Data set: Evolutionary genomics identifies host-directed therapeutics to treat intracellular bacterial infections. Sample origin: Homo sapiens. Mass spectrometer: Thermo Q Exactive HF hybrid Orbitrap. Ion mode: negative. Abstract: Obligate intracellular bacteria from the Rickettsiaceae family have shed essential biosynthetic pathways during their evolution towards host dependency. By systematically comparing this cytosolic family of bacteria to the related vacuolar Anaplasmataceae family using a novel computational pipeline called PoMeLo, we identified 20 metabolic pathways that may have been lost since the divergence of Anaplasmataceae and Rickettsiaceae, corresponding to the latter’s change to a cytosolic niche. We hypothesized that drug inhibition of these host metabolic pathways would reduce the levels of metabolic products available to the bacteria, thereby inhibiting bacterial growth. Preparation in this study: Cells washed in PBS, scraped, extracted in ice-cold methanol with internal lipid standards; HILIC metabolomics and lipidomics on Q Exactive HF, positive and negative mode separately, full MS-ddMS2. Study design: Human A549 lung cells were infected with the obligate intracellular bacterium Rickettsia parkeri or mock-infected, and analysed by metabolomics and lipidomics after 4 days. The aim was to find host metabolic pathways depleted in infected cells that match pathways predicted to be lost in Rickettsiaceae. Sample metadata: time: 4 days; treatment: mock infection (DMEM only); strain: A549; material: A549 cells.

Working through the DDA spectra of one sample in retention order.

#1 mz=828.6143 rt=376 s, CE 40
m/z 59.013 228 / 78.958 175 / 281.249 1000 = C18H33O2- / 301.793 60 / 305.245 42 / 307.264 341 = C20H35O2- / 490.329 65 = C25H49NO6P- / 754.577 463 = C43H81NO7P- (C3H6O2 lost).
Ion C46H87NO9P-, likely [M+CH3COO]- of C44H84NO7P; structure open.

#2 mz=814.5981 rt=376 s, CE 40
m/z 78.958 270 / 103.084 51 / 152.995 77 = C3H6O5P- / 279.233 74 = C18H31O2- / 281.248 1000 = C18H33O2- / 301.798 318 / 307.264 373 = C20H35O2- / 754.573 479 = C43H81NO7P- (C2H4O2 lost) / 763.894 57.
Ion C45H85NO9P-, likely [M+HCOO]- of C44H84NO7P; structure open. Likely class: Glycerophospholipids.

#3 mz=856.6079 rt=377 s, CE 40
m/z 78.958 301 / 131.115 193 / 221.111 191 / 279.233 332 = C18H31O2- / 281.247 216 / 283.264 397 = C18H35O2- / 301.792 905 / 305.249 1000 = C20H33O2- / 325.189 188 = C17H27NO5-• / 333.277 225 / 398.654 202 / 646.808 224 / 758.529 190 / 782.607 239 = C45H85NO7P- (C2H2O3 lost) / 796.582 741.
PC 18:0_20:3, C46H86NO8P, [M+HCOO]-; phosphatidylcholine by its class-specific fragments.

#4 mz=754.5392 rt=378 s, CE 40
m/z 59.013 82 = C2H3O2- / 69.030 61 / 78.958 240 = O3P- / 140.012 62 = C2H7NO4P- / 190.017 66 / 251.083 62 / 269.248 95 = C17H33O2- / 281.249 63 = C18H33O2- / 283.265 459 = C18H35O2- / 291.233 1000 = C19H31O2- / 301.801 274 / 305.247 142 = C20H33O2- / 480.312 67 / 754.543 209 = C42H77NO8P- (precursor).
Lipid: PE 18:0_19:3 (C42H78NO8P, [M-H]-). Chain lengths come from the fragments; sn-positions and double-bond positions are open.

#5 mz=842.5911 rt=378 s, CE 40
m/z 59.013 85 / 78.958 1000 / 96.969 106 = H2O4P- / 152.995 580 = C3H6O5P- / 186.957 65 / 225.795 66 / 253.218 154 = C16H29O2- / 281.251 168 / 283.265 123 = C18H35O2- / 301.778 91 / 319.264 131 = C21H35O2- / 337.310 411 / 339.327 104 = C22H43O2- / 365.343 335 = C24H45O2- / 473.302 86 = C25H46O6P- / 501.336 108 = C27H50O6P- / 755.558 492 = C43H80O8P- (C3H5NO2 lost) / 768.591 81 = C44H83NO7P- (C2H2O3 lost) / 842.598 102 = C46H85NO10P- (precursor).
Fragments are those of a phosphatidylserine. Mass fits PS 16:1_24:1, C46H86NO10P, as [M-H]-. Chain lengths come from the fragments; sn-positions and double-bond positions are open.

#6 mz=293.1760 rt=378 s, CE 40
m/z 71.013 62 / 96.959 98 / 136.088 224 = C9H12O-• / 177.092 73 = C11H13O2- (C6H12O2 lost) / 192.115 249 = C12H16O2-• / 193.159 472 = C13H21O- (C4H4O3 lost) / 205.122 68 = C13H17O2- (C4H8O2 lost) / 220.146 576 = C14H20O2-• / 221.154 1000 = C14H21O2- (C3H4O2 lost) / 236.105 792 = C13H16O4-• / 236.130 54 / 249.185 194 = C16H25O2- (CO2 lost) / 293.177 479 = C17H25O4- (precursor).
The ion is best explained as C17H25O4-.

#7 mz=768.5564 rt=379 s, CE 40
m/z 78.958 185 / 140.011 97 = C2H7NO4P- / 253.217 111 = C16H29O2- / 279.234 186 = C18H31O2- / 281.249 806 = C18H33O2- / 281.284 56 = C19H37O- / 301.790 89 / 305.248 76 = C20H33O2- / 307.264 1000 = C20H35O2- / 309.279 73 = C20H37O2- / 768.554 267 = C43H79NO8P- (precursor).
phosphatidylethanolamine; PE 18:1_20:2; C43H80NO8P; [M-H]-.

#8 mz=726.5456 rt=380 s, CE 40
m/z 59.013 49 = C2H3O2- / 78.958 175 / 140.011 69 = C2H7NO4P- / 281.248 191 = C18H33O2- / 301.771 41 / 301.812 43 / 305.249 1000 = C20H33O2- / 438.299 115 = C21H45NO6P- / 726.544 342 = C41H77NO7P- (precursor).
Ion C41H77NO7P-, likely [M-H]- of C41H78NO7P; structure open.

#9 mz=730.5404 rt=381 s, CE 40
m/z 78.958 142 = O3P- / 140.011 54 = C2H7NO4P- / 253.218 76 = C16H29O2- / 255.233 137 = C16H31O2- / 267.233 207 = C17H31O2- / 269.249 235 = C17H33O2- / 281.249 1000 = C18H33O2- / 283.265 79 = C18H35O2- / 295.266 95 / 301.781 56 / 730.544 257 = C40H77NO8P- (precursor).
Fragments are those of a phosphatidylethanolamine. Mass fits PE 35:1, C40H78NO8P, as [M-H]-.

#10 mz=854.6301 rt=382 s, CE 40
m/z 73.989 98 = CNO3- / 78.958 440 / 215.857 122 / 301.773 218 / 303.232 1000 = C20H31O2- / 307.263 382 / 494.361 120 = C25H53NO6P- / 780.592 853 = C45H83NO7P- (C3H6O2 lost).
Ion C48H89NO9P-, likely [M+CH3COO]- of C46H86NO7P; structure open. Likely class: Glycerophospholipids.

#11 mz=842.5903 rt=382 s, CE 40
m/z 78.958 1000 / 114.870 120 / 152.995 513 = C3H6O5P- / 281.247 143 / 301.785 626 / 307.265 207 = C20H35O2- / 337.311 554 = C22H41O2- / 365.344 375 / 755.559 438 = C43H80O8P- (C3H5NO2 lost) / 782.607 210.
Lipid: PS 18:1_22:1 (C46H86NO10P, [M-H]-).

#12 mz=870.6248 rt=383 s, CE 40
m/z 78.958 240 = O3P- / 215.791 101 / 281.249 129 = C18H33O2- / 283.264 633 = C18H35O2- / 301.779 180 / 301.813 110 / 305.249 1000 = C20H33O2- / 796.591 726.
Ion C48H89NO10P-, likely [M+CH3COO]- of C46H86NO8P; structure open.
